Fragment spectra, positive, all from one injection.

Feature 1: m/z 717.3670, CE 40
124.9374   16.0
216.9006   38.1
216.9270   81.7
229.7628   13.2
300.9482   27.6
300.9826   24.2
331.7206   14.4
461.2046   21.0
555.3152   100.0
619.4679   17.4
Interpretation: Unknown. Eluted at 421 s.

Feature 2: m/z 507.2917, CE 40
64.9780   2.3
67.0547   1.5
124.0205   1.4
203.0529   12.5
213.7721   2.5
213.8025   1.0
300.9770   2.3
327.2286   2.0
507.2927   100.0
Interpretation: Likely formula C26H44O8 ([M+Na]+, ion C26H44NaO8+). Likely class: Prenol lipids. Eluted at 426 s.
Assigned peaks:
- 67.0547 C5H7+
- 203.0529 C6H12NaO6+
- 327.2286 C20H32NaO2+
- 507.2927 C26H44NaO8+ precursor

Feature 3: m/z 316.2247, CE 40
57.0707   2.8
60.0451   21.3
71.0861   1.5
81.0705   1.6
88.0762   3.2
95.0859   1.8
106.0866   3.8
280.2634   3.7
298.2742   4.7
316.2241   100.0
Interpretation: Ion formula C18H31NNaO2+; adduct and structure open. Another ion of the same compound would help confirm this. Eluted at 434 s.
Assigned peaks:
- 57.0707 C4H9+
- 60.0451 C2H6NO+
- 71.0861 C5H11+
- 81.0705 C6H9+
- 88.0762 C4H10NO+
- 95.0859 C7H11+
- 106.0866 C4H12NO2+
- 316.2241 C18H31NNaO2+ precursor

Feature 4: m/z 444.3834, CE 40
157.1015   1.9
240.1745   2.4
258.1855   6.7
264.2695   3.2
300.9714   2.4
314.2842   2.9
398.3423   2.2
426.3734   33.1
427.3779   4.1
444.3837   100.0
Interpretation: Tentative composition C29H50NO2+. Eluted at 437 s.
Assigned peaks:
- 157.1015 C12H13+
- 240.1745 C17H22N+
- 258.1855 C17H24NO+
- 264.2695 C18H34N+
- 314.2842 C22H36N+
- 398.3423 C27H44NO+ loss of C2H6O
- 426.3734 C29H48NO+ loss of H2O
- 444.3837 C29H50NO2+ precursor

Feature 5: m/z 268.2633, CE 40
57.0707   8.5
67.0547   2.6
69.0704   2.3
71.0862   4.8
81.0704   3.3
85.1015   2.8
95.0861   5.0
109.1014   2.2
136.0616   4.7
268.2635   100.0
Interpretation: Ion formula C17H34NO+; adduct and structure open. Eluted at 441 s.
Assigned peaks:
- 57.0707 C4H9+
- 67.0547 C5H7+
- 69.0704 C5H9+
- 71.0862 C5H11+
- 81.0704 C6H9+
- 85.1015 C6H13+
- 95.0861 C7H11+
- 109.1014 C8H13+
- 268.2635 C17H34NO+ precursor

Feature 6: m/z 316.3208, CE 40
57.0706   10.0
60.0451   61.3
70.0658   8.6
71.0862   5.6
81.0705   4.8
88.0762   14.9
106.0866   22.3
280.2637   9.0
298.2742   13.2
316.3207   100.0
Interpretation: Ion formula C19H42NO2+; adduct and structure open. Eluted at 442 s.
Chance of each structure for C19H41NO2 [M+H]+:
- 2-[2-hydroxyethyl(pentadecyl)amino]ethanol, CCCCCCCCCCCCCCCN(CCO)CCO: 0.45
- something else: 0.55
Assigned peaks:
- 57.0706 C4H9+
- 60.0451 C2H6NO+
- 70.0658 C4H8N+
- 71.0862 C5H11+
- 81.0705 C6H9+
- 88.0762 C4H10NO+
- 106.0866 C4H12NO2+
- 316.3207 C19H42NO2+ precursor

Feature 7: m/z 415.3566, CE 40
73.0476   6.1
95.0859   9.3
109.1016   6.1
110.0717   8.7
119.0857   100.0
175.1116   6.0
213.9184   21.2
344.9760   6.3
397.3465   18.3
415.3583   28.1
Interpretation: Ion formula C28H47O2+; adduct and structure open. Eluted at 443 s.
Assigned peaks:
- 95.0859 C7H11+
- 109.1016 C8H13+
- 119.0857 C9H11+
- 175.1116 C12H15O+
- 397.3465 C28H45O+ loss of H2O
- 415.3583 C28H47O2+ precursor

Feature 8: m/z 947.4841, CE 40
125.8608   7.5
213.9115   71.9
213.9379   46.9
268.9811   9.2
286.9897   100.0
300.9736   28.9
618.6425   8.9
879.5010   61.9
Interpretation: No annotation. Eluted at 450 s.

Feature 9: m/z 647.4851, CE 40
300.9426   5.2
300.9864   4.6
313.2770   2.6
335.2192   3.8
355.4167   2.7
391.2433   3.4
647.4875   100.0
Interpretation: No confident match or formula. Eluted at 450 s.

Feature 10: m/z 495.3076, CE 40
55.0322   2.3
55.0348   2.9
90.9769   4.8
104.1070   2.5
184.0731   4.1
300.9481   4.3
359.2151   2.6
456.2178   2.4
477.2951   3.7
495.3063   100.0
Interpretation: No confident match or formula. Eluted at 451 s.

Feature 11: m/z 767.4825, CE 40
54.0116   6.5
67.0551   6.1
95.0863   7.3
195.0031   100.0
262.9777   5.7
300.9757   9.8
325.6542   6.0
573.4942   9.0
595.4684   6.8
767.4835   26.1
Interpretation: Likely formula C40H73O10P ([M+Na]+, ion C40H73NaO10P+). Likely class: Glycerophospholipids. Eluted at 452 s.
Assigned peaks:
- 67.0551 C5H7+
- 95.0863 C7H11+
- 195.0031 C3H9NaO6P+
- 767.4835 C40H73NaO10P+ precursor

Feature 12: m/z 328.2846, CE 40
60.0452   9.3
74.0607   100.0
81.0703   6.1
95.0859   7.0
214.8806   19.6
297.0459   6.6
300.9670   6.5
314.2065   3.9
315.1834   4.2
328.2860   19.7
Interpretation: Ion formula C19H38NO3+; adduct and structure open. Eluted at 452 s.
Assigned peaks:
- 60.0452 C2H6NO+
- 74.0607 C3H8NO+
- 81.0703 C6H9+
- 95.0859 C7H11+
- 328.2860 C19H38NO3+ precursor

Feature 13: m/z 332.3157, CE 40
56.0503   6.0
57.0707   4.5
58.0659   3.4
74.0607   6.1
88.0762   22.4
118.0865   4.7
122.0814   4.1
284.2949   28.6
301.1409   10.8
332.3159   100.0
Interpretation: Ion formula C19H42NO3+; adduct and structure open. Likely class: Organonitrogen compounds. Eluted at 453 s.
Chance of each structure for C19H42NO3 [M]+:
- CCCCCCCCCCCCCCC[N+](O)(CCO)CCO (in silico): 0.14
- something else: 0.86
Assigned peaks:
- 56.0503 C3H6N+
- 57.0707 C4H9+
- 58.0659 C3H8N+
- 74.0607 C3H8NO+
- 88.0762 C4H10NO+
- 118.0865 C5H12NO2+
- 122.0814 C4H12NO3+
- 284.2949 C18H38NO+ loss of CH4O2
- 332.3159 C19H42NO3+ precursor

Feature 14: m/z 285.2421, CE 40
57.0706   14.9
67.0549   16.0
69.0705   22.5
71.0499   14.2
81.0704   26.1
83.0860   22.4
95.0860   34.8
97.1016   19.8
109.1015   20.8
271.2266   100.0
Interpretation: Likely formula C17H32O3 ([M+H]+, ion C17H33O3+). Eluted at 457 s.
Chance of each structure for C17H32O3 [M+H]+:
- methyl 12-oxohexadecanoate, CCCCC(=O)CCCCCCCCCCC(=O)OC: 0.10
- methyl 11-oxohexadecanoate, CCCCCC(=O)CCCCCCCCCC(=O)OC: 0.03
- something else: 0.87
Assigned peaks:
- 57.0706 C4H9+
- 67.0549 C5H7+
- 69.0705 C5H9+
- 71.0499 C4H7O+
- 81.0704 C6H9+
- 83.0860 C6H11+
- 95.0860 C7H11+
- 97.1016 C7H13+
- 109.1015 C8H13+
- 271.2266 C16H31O3+ loss of CH2

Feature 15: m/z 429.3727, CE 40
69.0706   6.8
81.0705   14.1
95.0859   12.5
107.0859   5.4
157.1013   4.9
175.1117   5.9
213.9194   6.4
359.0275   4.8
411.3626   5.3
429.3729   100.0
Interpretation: Ion formula C29H49O2+; adduct and structure open. Likely class: Steroids and steroid derivatives. Eluted at 459 s.
Assigned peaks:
- 69.0706 C5H9+
- 81.0705 C6H9+
- 95.0859 C7H11+
- 107.0859 C8H11+
- 157.1013 C12H13+
- 175.1117 C12H15O+
- 411.3626 C29H47O+ loss of H2O
- 429.3729 C29H49O2+ precursor

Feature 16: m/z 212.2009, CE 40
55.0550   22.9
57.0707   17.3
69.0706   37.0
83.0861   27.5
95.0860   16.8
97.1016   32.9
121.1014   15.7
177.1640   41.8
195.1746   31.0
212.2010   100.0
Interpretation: Ion formula C13H26NO+; adduct and structure open. Eluted at 460 s.
Assigned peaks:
- 55.0550 C4H7+
- 57.0707 C4H9+
- 69.0706 C5H9+
- 83.0861 C6H11+
- 95.0860 C7H11+
- 97.1016 C7H13+
- 177.1640 C13H21+ loss of H2O + NH3
- 195.1746 C13H23O+ loss of NH3
- 212.2010 C13H26NO+ precursor

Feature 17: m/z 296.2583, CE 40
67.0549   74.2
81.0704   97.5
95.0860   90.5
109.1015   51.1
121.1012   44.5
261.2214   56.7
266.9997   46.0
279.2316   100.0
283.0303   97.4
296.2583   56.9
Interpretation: Ion formula C18H34NO2+; adduct and structure open. Eluted at 461 s.
Assigned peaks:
- 67.0549 C5H7+
- 81.0704 C6H9+
- 95.0860 C7H11+
- 109.1015 C8H13+
- 121.1012 C9H13+
- 261.2214 C18H29O+ loss of H2O + NH3
- 279.2316 C18H31O2+ loss of NH3
- 296.2583 C18H34NO2+ precursor

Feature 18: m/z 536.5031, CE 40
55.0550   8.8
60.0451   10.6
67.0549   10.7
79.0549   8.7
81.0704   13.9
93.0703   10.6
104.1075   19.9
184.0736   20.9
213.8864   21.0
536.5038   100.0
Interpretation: [M+H]+ of Cer 34:2;O2, C34H65NO3 (rule-based lipid annotation). Eluted at 462 s.
Assigned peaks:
- 55.0550 C4H7+
- 60.0451 C2H6NO+
- 67.0549 C5H7+
- 79.0549 C6H7+
- 81.0704 C6H9+
- 93.0703 C7H9+
- 536.5038 C34H66NO3+ precursor

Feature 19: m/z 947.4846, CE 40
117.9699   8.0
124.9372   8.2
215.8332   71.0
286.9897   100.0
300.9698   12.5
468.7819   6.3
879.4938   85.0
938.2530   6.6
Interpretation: No confident match or formula. Eluted at 463 s.

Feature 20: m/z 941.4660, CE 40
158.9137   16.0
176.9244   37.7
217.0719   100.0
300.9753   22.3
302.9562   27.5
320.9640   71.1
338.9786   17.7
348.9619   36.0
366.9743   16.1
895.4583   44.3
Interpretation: Unknown. Eluted at 463 s.

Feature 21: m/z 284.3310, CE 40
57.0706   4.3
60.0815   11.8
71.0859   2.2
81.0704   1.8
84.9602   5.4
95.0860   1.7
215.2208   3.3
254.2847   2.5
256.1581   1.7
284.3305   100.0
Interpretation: Ion formula C19H42N+; adduct and structure open. Eluted at 470 s.
Assigned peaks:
- 57.0706 C4H9+
- 60.0815 C3H10N+
- 71.0859 C5H11+
- 254.2847 C17H36N+ loss of C2H6
- 284.3305 C19H42N+ precursor

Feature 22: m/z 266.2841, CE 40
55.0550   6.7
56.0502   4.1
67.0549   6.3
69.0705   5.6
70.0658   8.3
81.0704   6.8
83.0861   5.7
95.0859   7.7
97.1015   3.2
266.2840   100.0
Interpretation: Ion formula C18H36N+; adduct and structure open. Eluted at 473 s.
Assigned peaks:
- 55.0550 C4H7+
- 56.0502 C3H6N+
- 67.0549 C5H7+
- 69.0705 C5H9+
- 70.0658 C4H8N+
- 81.0704 C6H9+
- 83.0861 C6H11+
- 95.0859 C7H11+
- 97.1015 C7H13+
- 266.2840 C18H36N+ precursor

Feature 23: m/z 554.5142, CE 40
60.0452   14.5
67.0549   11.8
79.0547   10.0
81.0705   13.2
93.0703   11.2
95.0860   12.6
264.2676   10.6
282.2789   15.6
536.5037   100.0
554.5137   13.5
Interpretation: Ion formula C34H68NO4+; adduct and structure open. Eluted at 474 s.
Assigned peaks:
- 60.0452 C2H6NO+
- 67.0549 C5H7+
- 79.0547 C6H7+
- 81.0705 C6H9+
- 93.0703 C7H9+
- 95.0860 C7H11+
- 282.2789 C18H36NO+
- 536.5037 C34H66NO3+ loss of H2O
- 554.5137 C34H68NO4+ precursor

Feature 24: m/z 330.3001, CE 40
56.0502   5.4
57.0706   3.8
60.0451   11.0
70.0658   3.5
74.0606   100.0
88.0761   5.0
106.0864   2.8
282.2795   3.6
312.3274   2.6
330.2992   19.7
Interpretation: Ion formula C19H40NO3+; adduct and structure open. Eluted at 476 s.
Assigned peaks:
- 56.0502 C3H6N+
- 60.0451 C2H6NO+
- 74.0606 C3H8NO+
- 88.0761 C4H10NO+
- 330.2992 C19H40NO3+ precursor

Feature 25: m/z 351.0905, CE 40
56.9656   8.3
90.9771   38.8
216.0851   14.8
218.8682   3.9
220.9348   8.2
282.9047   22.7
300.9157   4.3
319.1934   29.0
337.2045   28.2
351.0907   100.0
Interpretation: Unknown. Eluted at 477 s.

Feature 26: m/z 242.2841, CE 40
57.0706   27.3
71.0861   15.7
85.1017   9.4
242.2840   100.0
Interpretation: Ion formula C16H36N+; adduct and structure open. Likely class: Organonitrogen compounds. Eluted at 478 s.
Assigned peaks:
- 57.0706 C4H9+
- 71.0861 C5H11+
- 85.1017 C6H13+
- 242.2840 C16H36N+ precursor

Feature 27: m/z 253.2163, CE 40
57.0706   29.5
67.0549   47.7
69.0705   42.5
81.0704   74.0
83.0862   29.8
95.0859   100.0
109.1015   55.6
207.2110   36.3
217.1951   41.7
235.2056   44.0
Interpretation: Ion formula C16H29O2+; adduct and structure open. Eluted at 479 s.
Assigned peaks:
- 57.0706 C4H9+
- 67.0549 C5H7+
- 69.0705 C5H9+
- 81.0704 C6H9+
- 83.0862 C6H11+
- 95.0859 C7H11+
- 109.1015 C8H13+
- 207.2110 C15H27+ loss of CH2O2
- 217.1951 C16H25+ loss of 2 H2O
- 235.2056 C16H27O+ loss of H2O

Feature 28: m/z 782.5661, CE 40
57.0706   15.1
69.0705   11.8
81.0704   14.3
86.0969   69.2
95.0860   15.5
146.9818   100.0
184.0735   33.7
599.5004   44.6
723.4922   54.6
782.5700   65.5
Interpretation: Tentative composition C42H82NNaO8P+. Likely class: Glycerophospholipids. Eluted at 480 s.
Assigned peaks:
- 57.0706 C4H9+
- 69.0705 C5H9+
- 81.0704 C6H9+
- 86.0969 C5H12N+
- 95.0860 C7H11+
- 146.9818 C2H5NaO4P+
- 599.5004 C37H68NaO4+
- 723.4922 C39H73NaO8P+ loss of C3H9N
- 782.5700 C42H82NNaO8P+ precursor

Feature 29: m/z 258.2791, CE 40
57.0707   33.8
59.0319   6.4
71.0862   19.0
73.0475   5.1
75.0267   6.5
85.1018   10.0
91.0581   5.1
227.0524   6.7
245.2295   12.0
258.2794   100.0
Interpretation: Ion formula C16H36NO+; adduct and structure open. Eluted at 482 s.
Assigned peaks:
- 57.0707 C4H9+
- 71.0862 C5H11+
- 85.1018 C6H13+
- 258.2794 C16H36NO+ precursor

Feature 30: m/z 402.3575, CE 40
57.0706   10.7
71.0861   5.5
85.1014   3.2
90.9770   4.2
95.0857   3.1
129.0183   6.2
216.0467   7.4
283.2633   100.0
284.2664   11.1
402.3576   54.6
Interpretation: Ion formula C23H48NO4+; adduct and structure open. Eluted at 482 s.
Chance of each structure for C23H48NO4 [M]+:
- 2-hexadecanoyloxyethyl-bis(2-hydroxyethyl)-methylazanium, CCCCCCCCCCCCCCCC(=O)OCC[N+](C)(CCO)CCO: 0.37
- something else: 0.63
Assigned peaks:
- 57.0706 C4H9+
- 71.0861 C5H11+
- 283.2633 C18H35O2+
- 402.3576 C23H48NO4+ precursor

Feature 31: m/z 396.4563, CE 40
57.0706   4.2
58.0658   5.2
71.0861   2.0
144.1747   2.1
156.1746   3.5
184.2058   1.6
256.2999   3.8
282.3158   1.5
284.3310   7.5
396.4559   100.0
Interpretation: Likely formula C27H58N ([M]+, ion C27H58N+). Likely class: Organonitrogen compounds. Eluted at 487 s.
Chance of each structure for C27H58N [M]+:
- decyl-methyl-dioctylazanium, CCCCCCCCCC[N+](C)(CCCCCCCC)CCCCCCCC: 0.44
- something else: 0.56
Assigned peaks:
- 57.0706 C4H9+
- 58.0658 C3H8N+
- 71.0861 C5H11+
- 144.1747 C9H22N+
- 156.1746 C10H22N+
- 184.2058 C12H26N+
- 256.2999 C17H38N+
- 282.3158 C19H40N+
- 284.3310 C19H42N+
- 396.4559 C27H58N+ precursor

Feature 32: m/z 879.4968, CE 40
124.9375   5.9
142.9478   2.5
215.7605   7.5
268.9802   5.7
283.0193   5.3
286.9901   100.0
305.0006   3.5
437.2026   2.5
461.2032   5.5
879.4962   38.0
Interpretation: Unknown. Eluted at 487 s.

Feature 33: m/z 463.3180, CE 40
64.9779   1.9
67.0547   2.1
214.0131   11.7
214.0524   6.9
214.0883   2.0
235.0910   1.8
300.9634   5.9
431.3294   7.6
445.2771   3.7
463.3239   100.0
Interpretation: Unknown. Eluted at 489 s.

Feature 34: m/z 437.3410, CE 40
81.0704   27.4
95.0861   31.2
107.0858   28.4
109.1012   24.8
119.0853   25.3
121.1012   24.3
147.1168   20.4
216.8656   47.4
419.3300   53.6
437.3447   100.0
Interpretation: Ion formula C30H45O2+; adduct and structure open. Eluted at 490 s.
Chance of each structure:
- Seocalcitol, C=C1C(=CC=C2CCCC3(C)C2CCC3C(C)C=CC=CC(O)(CC)CC)CC(O)CC1O as [M+H-H2O]+: 0.27
- dideoxypetrosynol F, C#CC(O)C=CCCCCCCC#CCC=CCC=CCCCCCCCCC(O)C#C as [M+H]+: 0.06
- triaconta-4,11,27-trien-1,8,29-triyne-3,26-diol, C#CC=CC(O)CCCCCCCCCCCCCC=CCC#CCCC=CC(O)C#C as [M+H]+: 0.04
- something else: 0.63
Assigned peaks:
- 81.0704 C6H9+
- 95.0861 C7H11+
- 107.0858 C8H11+
- 109.1012 C8H13+
- 119.0853 C9H11+
- 121.1012 C9H13+
- 147.1168 C11H15+
- 419.3300 C30H43O+ loss of H2O
- 437.3447 C30H45O2+ precursor

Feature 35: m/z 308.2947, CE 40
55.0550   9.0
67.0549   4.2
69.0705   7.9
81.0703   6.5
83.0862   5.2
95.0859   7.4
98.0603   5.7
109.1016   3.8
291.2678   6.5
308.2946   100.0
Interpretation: Ion formula C20H38NO+; adduct and structure open. Eluted at 496 s.
Assigned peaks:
- 55.0550 C4H7+
- 67.0549 C5H7+
- 69.0705 C5H9+
- 81.0703 C6H9+
- 83.0862 C6H11+
- 95.0859 C7H11+
- 98.0603 C5H8NO+
- 109.1016 C8H13+
- 291.2678 C20H35O+ loss of NH3
- 308.2946 C20H38NO+ precursor

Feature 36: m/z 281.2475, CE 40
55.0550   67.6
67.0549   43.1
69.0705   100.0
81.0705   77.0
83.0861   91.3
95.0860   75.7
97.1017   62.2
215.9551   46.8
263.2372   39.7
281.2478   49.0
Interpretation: Ion formula C18H33O2+; adduct and structure open. Likely class: Fatty Acyls. Eluted at 496 s.
Assigned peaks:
- 55.0550 C4H7+
- 67.0549 C5H7+
- 69.0705 C5H9+
- 81.0705 C6H9+
- 83.0861 C6H11+
- 95.0860 C7H11+
- 97.1017 C7H13+
- 263.2372 C18H31O+ loss of H2O
- 281.2478 C18H33O2+ precursor

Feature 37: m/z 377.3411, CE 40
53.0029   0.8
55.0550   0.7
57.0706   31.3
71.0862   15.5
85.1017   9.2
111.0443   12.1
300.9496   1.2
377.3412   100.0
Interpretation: Ion formula C25H45O2+; adduct and structure open. Likely class: Phenols. Eluted at 499 s.
Assigned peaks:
- 57.0706 C4H9+
- 71.0862 C5H11+
- 85.1017 C6H13+
- 111.0443 C6H7O2+
- 377.3412 C25H45O2+ precursor

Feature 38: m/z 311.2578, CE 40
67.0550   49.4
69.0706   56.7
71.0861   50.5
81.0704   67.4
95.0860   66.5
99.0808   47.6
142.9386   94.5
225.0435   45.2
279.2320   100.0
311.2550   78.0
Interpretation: Ion formula C19H35O3+; adduct and structure open. Eluted at 500 s.
Chance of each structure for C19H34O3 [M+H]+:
- S-Methoprene, COC(C)(C)CCCC(C)CC=CC(C)=CC(=O)OC(C)C: 0.07
- something else: 0.93
Assigned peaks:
- 67.0550 C5H7+
- 69.0706 C5H9+
- 71.0861 C5H11+
- 81.0704 C6H9+
- 95.0860 C7H11+
- 99.0808 C6H11O+
- 279.2320 C18H31O2+ loss of CH4O

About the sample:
Sample origin: Triticum aestivum
MS platform: Thermo Q Exactive HF-X Orbitrap
Material: grain
Strain: Zhengmai 7698
Method: positive polarity, C18
Extract: 80% methanol
This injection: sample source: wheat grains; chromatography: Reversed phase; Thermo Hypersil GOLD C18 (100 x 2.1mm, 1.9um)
Dataset: Comparative untargeted metabolomics analysis the wheat grains in cultivars zhengmai 7698 and zhoumai 22
